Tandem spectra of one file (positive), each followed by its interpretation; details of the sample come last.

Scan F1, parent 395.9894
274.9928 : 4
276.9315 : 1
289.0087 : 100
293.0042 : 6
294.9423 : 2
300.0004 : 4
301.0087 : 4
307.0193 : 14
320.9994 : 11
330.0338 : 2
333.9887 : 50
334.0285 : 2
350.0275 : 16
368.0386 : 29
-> No confident match or formula. Elutes at 163 s.

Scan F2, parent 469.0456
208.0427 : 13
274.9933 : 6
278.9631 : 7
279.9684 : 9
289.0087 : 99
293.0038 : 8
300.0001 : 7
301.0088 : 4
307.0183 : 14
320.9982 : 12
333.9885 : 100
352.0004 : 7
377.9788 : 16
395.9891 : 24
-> Not annotated. Elutes at 164 s.

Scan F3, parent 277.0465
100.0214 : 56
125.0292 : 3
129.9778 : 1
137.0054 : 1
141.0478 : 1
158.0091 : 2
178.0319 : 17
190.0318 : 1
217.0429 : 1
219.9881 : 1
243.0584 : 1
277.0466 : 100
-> Best ion formula, uncertain: C13H13N2OS2+. (p = 0.62). Elutes at 161 s.
Assigned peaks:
  277.0466: C13H13N2OS2+ precursor
  178.0319: C9H8NOS+ loss of C4H5NS
  158.0091: C6H8NS2+ loss of C7H5NO
  100.0214: C4H6NS+ loss of C9H7NOS

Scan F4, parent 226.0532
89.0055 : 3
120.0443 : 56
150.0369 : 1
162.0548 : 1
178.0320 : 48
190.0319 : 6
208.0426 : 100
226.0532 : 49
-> Likely formula C10H11NO3S ([M+H]+, ion C10H12NO3S+). (p = 0.96). Elutes at 166 s.
Assigned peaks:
  226.0532: C10H12NO3S+ precursor
  208.0426: C10H10NO2S+ loss of H2O
  190.0319: C10H8NOS+ loss of 2 H2O
  178.0320: C9H8NOS+ loss of CH4O2
  120.0443: C7H6NO+ loss of C3H6O2S
Structure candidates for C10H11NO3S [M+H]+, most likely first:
  OCC1N=C(c2ccccc2O)SC1O (in silico) (0.05)
  Oc1ccccc1C1=NC(C(O)O)CS1 (in silico) (0.04)
  OCC1(O)CSC(c2ccccc2O)=N1 (in silico) (0.03)
  other (0.88)

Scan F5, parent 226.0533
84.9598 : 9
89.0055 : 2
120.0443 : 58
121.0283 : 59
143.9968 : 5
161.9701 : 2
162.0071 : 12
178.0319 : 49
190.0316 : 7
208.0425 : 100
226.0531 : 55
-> Likely formula C10H11NO3S ([M+H]+, ion C10H12NO3S+). (p = 0.71). Elutes at 160 s.
Assigned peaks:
  226.0531: C10H12NO3S+ precursor
  208.0425: C10H10NO2S+ loss of H2O
  190.0316: C10H8NOS+ loss of 2 H2O
  178.0319: C9H8NOS+ loss of CH4O2
  121.0283: C7H5O2+ loss of C3H7NOS
  120.0443: C7H6NO+ loss of C3H6O2S

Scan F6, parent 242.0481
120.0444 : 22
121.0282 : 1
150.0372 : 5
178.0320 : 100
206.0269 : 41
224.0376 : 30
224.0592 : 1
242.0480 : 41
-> Likely formula C10H11NO4S ([M+H]+, ion C10H12NO4S+). (p = 0.98). Elutes at 163 s.
Assigned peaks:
  242.0480: C10H12NO4S+ precursor
  224.0376: C10H10NO3S+ loss of H2O
  206.0269: C10H8NO2S+ loss of 2 H2O
  178.0320: C9H8NOS+ loss of CH2O2 + H2O
  150.0372: C8H8NS+ loss of C2H4O4
  120.0444: C7H6NO+ loss of C3H6O3S
Structure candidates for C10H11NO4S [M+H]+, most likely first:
  O=C(O)c1ccccc1NC(CS)C(=O)O (in silico) (0.08)
  Oc1ccccc1C1=NC(O)(C(O)O)CS1 (in silico) (0.04)
  other (0.88)

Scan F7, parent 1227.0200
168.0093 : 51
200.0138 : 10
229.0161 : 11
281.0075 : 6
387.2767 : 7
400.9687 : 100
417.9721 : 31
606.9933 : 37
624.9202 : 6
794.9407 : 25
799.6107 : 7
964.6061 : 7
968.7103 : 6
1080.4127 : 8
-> Unassigned. Elutes at 165 s.

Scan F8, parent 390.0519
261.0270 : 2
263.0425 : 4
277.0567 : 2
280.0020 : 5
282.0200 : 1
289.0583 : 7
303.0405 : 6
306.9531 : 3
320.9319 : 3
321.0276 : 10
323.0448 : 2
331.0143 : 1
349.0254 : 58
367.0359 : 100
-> Not annotated. Elutes at 162 s.

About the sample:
Organism or sample type: Pseudomonas
MS platform: Q Exactive
Fraction: 4
Data set: Fractions Pseudomonas
